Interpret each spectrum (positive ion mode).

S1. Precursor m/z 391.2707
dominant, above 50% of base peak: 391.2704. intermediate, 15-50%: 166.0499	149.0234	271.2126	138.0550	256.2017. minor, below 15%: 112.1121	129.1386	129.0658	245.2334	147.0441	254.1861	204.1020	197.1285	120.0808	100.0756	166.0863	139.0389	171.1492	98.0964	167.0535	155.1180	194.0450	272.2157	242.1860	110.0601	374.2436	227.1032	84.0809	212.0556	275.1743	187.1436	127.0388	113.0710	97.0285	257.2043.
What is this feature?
Tentative composition C21H35N4O3+. (p = 0.56). RT = 0.5 min.
Peak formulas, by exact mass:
  391.2704 C21H35N4O3+ (precursor)
  374.2436 C21H32N3O3+ (loss of NH3)
  275.1743 C16H23N2O2+ (loss of C5H12N2O)
  271.2126 C13H27N4O2+ (loss of C8H8O)
  256.2017 C13H26N3O2+ (loss of C8H9NO)
  254.1861 C13H24N3O2+ (loss of C8H11NO)
  245.2334 C12H29N4O+ (loss of C9H6O2)
  242.1860 C12H24N3O2+ (loss of C9H11NO)
  204.1020 C12H14NO2+ (loss of C9H21N3O)
  197.1285 C10H17N2O2+ (loss of C11H18N2O)
  187.1436 C9H19N2O2+
  171.1492 C9H19N2O+
  166.0863 C9H12NO2+
  166.0499 C8H8NO3+
  155.1180 C8H15N2O+
  149.0234 C8H5O3+
  147.0441 C9H7O2+
  139.0389 C7H7O3+
  138.0550 C7H8NO2+
  129.1386 C7H17N2+
  129.0658 C5H9N2O2+
  127.0388 C6H7O3+
  120.0808 C8H10N+
  113.0710 C5H9N2O+
  112.1121 C7H14N+
  110.0601 C6H8NO+
  100.0756 C5H10NO+
  98.0964 C6H12N+
  97.0285 C5H5O2+
  84.0809 C5H10N+

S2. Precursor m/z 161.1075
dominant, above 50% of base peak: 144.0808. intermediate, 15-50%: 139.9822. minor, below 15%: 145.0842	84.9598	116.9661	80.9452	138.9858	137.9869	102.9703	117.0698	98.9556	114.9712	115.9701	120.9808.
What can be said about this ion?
Ion C10H13N2+, likely [M+H]+ of C10H12N2; structure open. (p = 0.98). RT = 1.4 min.
Candidates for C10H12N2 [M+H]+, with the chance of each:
  Tryptamine, NCCc1c[nH]c2ccccc12: 38%
  1-(1H-indol-3-yl)ethanamine, CC(N)c1c[nH]c2ccccc12: 3%
  something else: 59%
Peak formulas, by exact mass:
  144.0808 C10H10N+ (loss of NH3)

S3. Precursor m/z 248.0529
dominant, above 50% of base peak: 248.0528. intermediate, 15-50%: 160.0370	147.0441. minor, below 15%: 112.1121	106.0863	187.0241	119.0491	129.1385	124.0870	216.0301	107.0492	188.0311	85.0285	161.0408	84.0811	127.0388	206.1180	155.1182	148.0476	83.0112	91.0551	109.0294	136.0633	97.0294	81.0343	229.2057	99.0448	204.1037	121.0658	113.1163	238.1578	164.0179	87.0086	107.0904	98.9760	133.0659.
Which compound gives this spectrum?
Ion C10H11NNaO5+, likely [M+Na]+ of C10H11NO5; structure open. This ion alone may not settle the call. (p = 0.90). RT = 1.9 min.
Peak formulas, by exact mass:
  248.0528 C10H11NNaO5+ (precursor)
  188.0311 C8H7NNaO3+ (loss of C2H4O2)
  187.0241 C8H6NNaO3+•
  160.0370 C7H7NNaO2+ (loss of C3H4O3)
  147.0441 C9H7O2+ (loss of CH4NNaO3)
  127.0388 C6H7O3+ (loss of C4H4NNaO2)
  119.0491 C8H7O+ (loss of C2H4NNaO4)
  107.0492 C7H7O+ (loss of C3H4NNaO4)
  97.0294 C5H5O2+ (loss of C5H6NNaO3)
  91.0551 C7H7+ (loss of C3H4NNaO5)
  85.0285 C4H5O2+ (loss of C6H6NNaO3)
  83.0112 C2H4NaO2+ (loss of C8H7NO3)
  81.0343 C5H5O+ (loss of C5H6NNaO4)

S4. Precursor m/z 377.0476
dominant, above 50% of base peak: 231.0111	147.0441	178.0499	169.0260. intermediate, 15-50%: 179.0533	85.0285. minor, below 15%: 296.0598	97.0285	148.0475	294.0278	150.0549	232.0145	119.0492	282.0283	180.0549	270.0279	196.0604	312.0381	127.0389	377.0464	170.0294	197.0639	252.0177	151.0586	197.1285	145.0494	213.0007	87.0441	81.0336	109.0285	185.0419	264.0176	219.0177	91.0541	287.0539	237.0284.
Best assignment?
Ion C15H14NaO10+, likely [M+Na]+ of C15H14O10; structure open. (p = 1.00). RT = 1.9 min.
Candidates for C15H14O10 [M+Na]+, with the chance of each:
  O=C(O)CC(O)(C(=O)O)C(OC(=O)C=Cc1ccc(O)cc1)C(=O)O: 44%
  something else: 56%
Peak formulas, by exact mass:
  377.0464 C15H14NaO10+ (precursor)
  231.0111 C6H8NaO8+ (loss of C9H6O2)
  169.0260 C9H6NaO2+
  147.0441 C9H7O2+
  127.0389 C6H7O3+
  119.0492 C8H7O+
  97.0285 C5H5O2+
  85.0285 C4H5O2+

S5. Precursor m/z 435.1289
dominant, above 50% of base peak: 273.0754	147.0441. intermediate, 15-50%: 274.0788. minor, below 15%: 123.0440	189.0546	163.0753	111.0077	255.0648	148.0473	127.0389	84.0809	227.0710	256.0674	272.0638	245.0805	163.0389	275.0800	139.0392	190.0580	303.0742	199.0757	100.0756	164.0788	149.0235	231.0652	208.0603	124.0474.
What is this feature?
Ion C21H23O10+, likely [M+H]+ of C21H22O10; structure open. (p = 0.86). RT = 1.9 min.
Peak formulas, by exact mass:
  273.0754 C15H13O5+ (loss of C6H10O5)
  255.0648 C15H11O4+ (loss of C6H12O6)
  189.0546 C11H9O3+
  163.0753 C10H11O2+
  147.0441 C9H7O2+
  127.0389 C6H7O3+
  123.0440 C7H7O2+
  111.0077 C5H3O3+

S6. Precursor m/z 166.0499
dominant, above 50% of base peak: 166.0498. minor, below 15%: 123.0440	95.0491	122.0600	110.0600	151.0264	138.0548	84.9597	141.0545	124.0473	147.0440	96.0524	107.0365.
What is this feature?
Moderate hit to Coixol, [nH]1c(=O)oc2cc(OC)ccc12; C8H7NO3 as [M+H]+. The formula is firmer than the structure. RT = 2.0 min.
Peak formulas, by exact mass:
  166.0498 C8H8NO3+ (precursor)
  151.0264 C7H5NO3+•
  138.0548 C7H8NO2+ (loss of CO)
  123.0440 C7H7O2+ (loss of HNCO)
  122.0600 C7H8NO+ (loss of CO2)
  110.0600 C6H8NO+ (loss of C2O2)
  95.0491 C6H7O+ (loss of C2HNO2)

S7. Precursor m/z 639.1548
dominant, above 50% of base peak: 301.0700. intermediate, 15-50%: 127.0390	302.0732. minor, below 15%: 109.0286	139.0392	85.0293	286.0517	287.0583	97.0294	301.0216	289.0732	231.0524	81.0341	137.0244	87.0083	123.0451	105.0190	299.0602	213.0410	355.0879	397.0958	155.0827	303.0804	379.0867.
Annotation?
The ion is C28H31O17+. Class: Flavonoids. (p = 0.98). RT = 2.5 min.
Peak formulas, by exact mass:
  301.0700 C16H13O6+
  139.0392 C7H7O3+
  127.0390 C6H7O3+
  109.0286 C6H5O2+
  85.0293 C4H5O2+

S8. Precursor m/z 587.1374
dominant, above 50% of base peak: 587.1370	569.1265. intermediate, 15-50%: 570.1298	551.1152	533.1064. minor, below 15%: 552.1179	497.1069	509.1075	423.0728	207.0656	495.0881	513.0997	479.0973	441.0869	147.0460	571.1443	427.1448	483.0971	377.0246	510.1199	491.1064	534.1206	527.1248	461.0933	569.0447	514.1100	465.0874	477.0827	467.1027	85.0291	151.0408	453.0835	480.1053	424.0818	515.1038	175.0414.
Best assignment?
Ion C26H28NaO14+, likely [M+Na]+ of C26H28O14; structure open. (p = 0.92). RT = 2.5 min.
Peak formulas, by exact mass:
  587.1370 C26H28NaO14+ (precursor)
  569.1265 C26H26NaO13+ (loss of H2O)
  513.0997 C23H22NaO12+ (loss of C3H6O2)
  495.0881 C23H20NaO11+ (loss of C3H8O3)
  461.0933 C18H21O14+ (loss of C8H7Na)
  423.0728 C13H20NaO14+ (loss of C13H8)
  207.0656 C11H11O4+

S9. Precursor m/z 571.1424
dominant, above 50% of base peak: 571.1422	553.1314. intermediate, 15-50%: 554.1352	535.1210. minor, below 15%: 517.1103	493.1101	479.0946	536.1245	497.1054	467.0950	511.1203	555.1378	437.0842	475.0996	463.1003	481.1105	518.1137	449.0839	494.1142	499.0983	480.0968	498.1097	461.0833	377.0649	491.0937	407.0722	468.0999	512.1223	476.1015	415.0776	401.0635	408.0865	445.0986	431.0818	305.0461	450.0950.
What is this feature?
The ion is C26H28NaO13+. (p = 0.99). RT = 2.7 min.
Peak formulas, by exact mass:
  571.1422 C26H28NaO13+ (precursor)
  553.1314 C26H26NaO12+ (loss of H2O)
  511.1203 C24H24NaO11+ (loss of C2H4O2)
  493.1101 C24H22NaO10+ (loss of C2H6O3)
  479.0946 C23H20NaO10+ (loss of C3H8O3)
  449.0839 C22H18NaO9+ (loss of C4H10O4)
  437.0842 C21H18NaO9+ (loss of C5H10O4)

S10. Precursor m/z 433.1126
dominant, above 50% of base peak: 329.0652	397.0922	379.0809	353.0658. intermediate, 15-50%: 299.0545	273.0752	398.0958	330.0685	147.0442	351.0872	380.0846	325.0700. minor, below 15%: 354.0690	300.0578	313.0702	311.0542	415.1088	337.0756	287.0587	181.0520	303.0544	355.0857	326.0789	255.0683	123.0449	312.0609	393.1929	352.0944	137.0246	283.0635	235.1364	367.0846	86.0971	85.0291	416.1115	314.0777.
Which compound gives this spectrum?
The ion is C21H21O10+. (p = 1.00). RT = 2.7 min.
Peak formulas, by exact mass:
  397.0922 C21H17O8+ (loss of 2 H2O)
  379.0809 C21H15O7+ (loss of 3 H2O)
  353.0658 C19H13O7+ (loss of C2H8O3)
  351.0872 C20H15O6+ (loss of CH6O4)
  329.0652 C17H13O7+ (loss of C4H8O3)
  325.0700 C18H13O6+ (loss of C3H8O4)
  313.0702 C17H13O6+ (loss of C4H8O4)
  311.0542 C17H11O6+ (loss of C4H10O4)
  299.0545 C16H11O6+ (loss of C5H10O4)
  273.0752 C15H13O5+ (loss of C6H8O5)
  147.0442 C9H7O2+
  123.0449 C7H7O2+

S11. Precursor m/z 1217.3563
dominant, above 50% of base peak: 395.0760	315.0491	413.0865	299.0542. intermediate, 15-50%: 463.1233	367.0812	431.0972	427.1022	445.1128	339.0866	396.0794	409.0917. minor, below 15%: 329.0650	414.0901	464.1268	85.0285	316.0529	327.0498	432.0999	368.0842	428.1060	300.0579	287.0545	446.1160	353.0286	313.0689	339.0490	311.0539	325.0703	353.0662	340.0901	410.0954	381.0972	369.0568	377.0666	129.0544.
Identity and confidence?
The ion is C56H65O30+. (p = 0.96). RT = 3.0 min.
Peak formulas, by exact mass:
  463.1233 C22H23O11+
  445.1128 C22H21O10+
  431.0972 C21H19O10+
  427.1022 C22H19O9+
  413.0865 C21H17O9+
  409.0917 C22H17O8+
  395.0760 C21H15O8+
  381.0972 C21H17O7+
  367.0812 C20H15O7+
  353.0662 C19H13O7+
  339.0866 C19H15O6+
  339.0490 C18H11O7+
  329.0650 C17H13O7+
  327.0498 C17H11O7+
  325.0703 C18H13O6+
  315.0491 C16H11O7+
  311.0539 C17H11O6+
  299.0542 C16H11O6+
  287.0545 C15H11O6+
  85.0285 C4H5O2+

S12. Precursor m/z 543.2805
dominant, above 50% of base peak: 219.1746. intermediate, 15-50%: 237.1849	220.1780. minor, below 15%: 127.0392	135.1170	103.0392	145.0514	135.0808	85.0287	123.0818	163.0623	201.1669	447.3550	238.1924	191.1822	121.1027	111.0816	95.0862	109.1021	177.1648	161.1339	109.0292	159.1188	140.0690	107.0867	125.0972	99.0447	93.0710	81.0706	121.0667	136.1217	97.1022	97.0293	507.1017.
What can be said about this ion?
Ion C27H43O11+, likely [M+H]+ of C27H42O11; structure open. (p = 0.93). RT = 3.1 min.
Peak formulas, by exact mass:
  237.1849 C15H25O2+
  219.1746 C15H23O+
  135.1170 C10H15+
  135.0808 C9H11O+
  127.0392 C6H7O3+
  103.0392 C4H7O3+
  85.0287 C4H5O2+

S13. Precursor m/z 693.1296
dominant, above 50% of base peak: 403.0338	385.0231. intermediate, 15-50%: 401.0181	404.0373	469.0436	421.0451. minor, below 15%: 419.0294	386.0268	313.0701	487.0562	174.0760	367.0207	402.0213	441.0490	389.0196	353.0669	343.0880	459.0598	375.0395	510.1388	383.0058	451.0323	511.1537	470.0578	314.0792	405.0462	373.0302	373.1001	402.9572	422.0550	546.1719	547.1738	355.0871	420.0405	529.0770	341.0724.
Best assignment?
Level 4: C30H28O19 | [M+H]+. RT = 3.2 min.
Peak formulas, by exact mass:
  487.0562 C15H19O18+
  469.0436 C15H17O17+
  459.0598 C14H19O17+
  441.0490 C14H17O16+
  421.0451 C11H17O17+
  419.0294 C11H15O17+
  403.0338 C11H15O16+
  401.0181 C11H13O16+
  389.0196 C10H13O16+
  385.0231 C11H13O15+
  375.0395 C10H15O15+
  353.0669 C19H13O7+
  343.0880 C11H19O12+
  313.0701 C17H13O6+

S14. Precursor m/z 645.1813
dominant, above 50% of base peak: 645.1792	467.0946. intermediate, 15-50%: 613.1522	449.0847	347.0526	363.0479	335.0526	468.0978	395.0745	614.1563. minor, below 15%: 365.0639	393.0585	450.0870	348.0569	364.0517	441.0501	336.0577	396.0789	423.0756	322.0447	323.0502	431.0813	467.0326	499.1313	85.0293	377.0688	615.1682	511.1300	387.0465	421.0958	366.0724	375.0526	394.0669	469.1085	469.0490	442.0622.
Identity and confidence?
Ion C29H34NaO15+, likely [M+Na]+ of C29H34O15; structure open. (p = 0.95). RT = 3.3 min.
Peak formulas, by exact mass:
  645.1792 C29H34NaO15+ (precursor)
  613.1522 C28H30NaO14+ (loss of CH4O)
  467.0946 C22H20NaO10+ (loss of C7H14O5)
  449.0847 C22H18NaO9+ (loss of C7H16O6)
  393.0585 C19H14NaO8+
  377.0688 C12H18NaO12+
  363.0479 C18H12NaO7+
  347.0526 C18H12NaO6+
  335.0526 C17H12NaO6+
  85.0293 C4H5O2+

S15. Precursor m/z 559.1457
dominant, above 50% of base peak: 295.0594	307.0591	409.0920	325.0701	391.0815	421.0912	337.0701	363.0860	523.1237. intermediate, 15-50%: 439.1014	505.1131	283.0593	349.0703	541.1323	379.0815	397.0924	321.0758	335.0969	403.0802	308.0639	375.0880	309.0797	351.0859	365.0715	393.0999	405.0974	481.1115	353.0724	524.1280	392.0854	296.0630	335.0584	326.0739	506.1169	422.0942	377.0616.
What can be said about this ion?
Tentative composition C27H27O13+. (p = 0.78). RT = 3.3 min.
Candidates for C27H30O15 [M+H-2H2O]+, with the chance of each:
  Vicenin 2, O=c1cc(-c2ccc(O)cc2)oc2c(C3OC(CO)C(O)C(O)C3O)c(O)c(C3OC(CO)C(O)C(O)C3O)c(O)c12: 8%
  O=c1c(-c2ccc(O)cc2)coc2c(C3OC(CO)C(O)C(O)C3O)c(O)c(C3OC(CO)C(O)C(O)C3O)c(O)c12: 7%
  something else: 85%
Peak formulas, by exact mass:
  541.1323 C27H25O12+ (loss of H2O)
  523.1237 C27H23O11+ (loss of 2 H2O)
  505.1131 C27H21O10+ (loss of 3 H2O)
  481.1115 C25H21O10+ (loss of C2H6O3)
  439.1014 C23H19O9+ (loss of C4H8O4)
  421.0912 C23H17O8+ (loss of C4H10O5)
  409.0920 C22H17O8+ (loss of C5H10O5)
  405.0974 C23H17O7+ (loss of C4H10O6)
  397.0924 C21H17O8+ (loss of C6H10O5)
  391.0815 C22H15O7+ (loss of C5H12O6)
  379.0815 C21H15O7+ (loss of C6H12O6)
  375.0880 C22H15O6+ (loss of C5H12O7)
  365.0715 C13H17O12+ (loss of C14H10O)
  363.0860 C21H15O6+ (loss of C6H12O7)
  353.0724 C12H17O12+
  351.0859 C20H15O6+
  349.0703 C20H13O6+
  337.0701 C19H13O6+
  335.0969 C13H19O10+
  325.0701 C18H13O6+
  321.0758 C19H13O5+
  307.0591 C18H11O5+
  295.0594 C17H11O5+
  283.0593 C16H11O5+

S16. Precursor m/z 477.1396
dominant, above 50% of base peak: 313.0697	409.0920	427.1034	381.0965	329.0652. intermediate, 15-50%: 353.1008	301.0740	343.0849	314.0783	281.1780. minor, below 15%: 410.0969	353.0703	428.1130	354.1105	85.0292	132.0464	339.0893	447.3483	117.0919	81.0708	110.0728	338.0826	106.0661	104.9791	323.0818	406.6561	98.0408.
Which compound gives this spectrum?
Ion C23H25O11+, likely [M+H]+ of C23H24O11; structure open. (p = 0.97). RT = 3.4 min.
Peak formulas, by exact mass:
  427.1034 C22H19O9+ (loss of CH6O2)
  409.0920 C22H17O8+ (loss of CH8O3)
  381.0965 C21H17O7+ (loss of C2H8O4)
  353.1008 C20H17O6+ (loss of C3H8O5)
  329.0652 C17H13O7+ (loss of C6H12O4)
  314.0783 C17H14O6+•
  313.0697 C17H13O6+ (loss of C6H12O5)
  117.0919 C6H13O2+
  85.0292 C4H5O2+
  81.0708 C6H9+

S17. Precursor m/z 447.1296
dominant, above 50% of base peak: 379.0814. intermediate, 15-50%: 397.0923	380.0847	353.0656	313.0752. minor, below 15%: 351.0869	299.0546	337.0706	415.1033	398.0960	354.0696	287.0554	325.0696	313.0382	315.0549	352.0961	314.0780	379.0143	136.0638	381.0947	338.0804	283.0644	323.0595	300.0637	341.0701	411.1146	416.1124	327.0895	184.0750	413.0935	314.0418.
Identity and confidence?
Ion C22H23O10+, likely [M+H]+ of C22H22O10; structure open. (p = 0.93). RT = 3.5 min.
Peak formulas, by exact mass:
  415.1033 C21H19O9+ (loss of CH4O)
  397.0923 C21H17O8+ (loss of CH6O2)
  379.0814 C21H15O7+ (loss of CH8O3)
  353.0656 C19H13O7+ (loss of C3H10O3)
  351.0869 C20H15O6+ (loss of C2H8O4)
  337.0706 C19H13O6+ (loss of C3H10O4)
  325.0696 C18H13O6+ (loss of C4H10O4)
  299.0546 C16H11O6+ (loss of C6H12O4)
  287.0554 C15H11O6+ (loss of C7H12O4)

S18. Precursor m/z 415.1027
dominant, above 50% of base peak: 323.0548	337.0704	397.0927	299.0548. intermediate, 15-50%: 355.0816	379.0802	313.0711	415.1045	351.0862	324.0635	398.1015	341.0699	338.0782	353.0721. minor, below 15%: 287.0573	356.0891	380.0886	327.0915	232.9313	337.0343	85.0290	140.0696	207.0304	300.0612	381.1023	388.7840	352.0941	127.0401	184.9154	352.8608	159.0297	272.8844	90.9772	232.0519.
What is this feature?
The ion is C21H19O9+. (p = 1.00). RT = 3.5 min.
Peak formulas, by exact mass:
  415.1045 C21H19O9+ (precursor)
  398.1015 C21H18O8+•
  397.0927 C21H17O8+ (loss of H2O)
  379.0802 C21H15O7+ (loss of 2 H2O)
  356.0891 C19H16O7+•
  355.0816 C19H15O7+ (loss of C2H4O2)
  351.0862 C20H15O6+ (loss of CH2O2 + H2O)
  338.0782 C19H14O6+•
  337.0704 C19H13O6+ (loss of C2H6O3)
  324.0635 C18H12O6+•
  323.0548 C18H11O6+ (loss of C3H8O3)
  313.0711 C17H13O6+ (loss of C4H6O3)
  299.0548 C16H11O6+ (loss of C5H8O3)
  159.0297 C6H7O5+
  85.0290 C4H5O2+

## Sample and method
Organism or sample type: Zea mays
Acquired on: Q-Exactive
Preparation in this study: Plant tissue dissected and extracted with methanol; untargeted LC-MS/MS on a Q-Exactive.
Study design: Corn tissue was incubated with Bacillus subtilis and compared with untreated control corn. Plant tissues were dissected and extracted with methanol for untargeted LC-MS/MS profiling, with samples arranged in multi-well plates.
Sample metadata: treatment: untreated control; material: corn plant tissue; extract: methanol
Dataset: Corn-Bacillus Interaction V
Tags: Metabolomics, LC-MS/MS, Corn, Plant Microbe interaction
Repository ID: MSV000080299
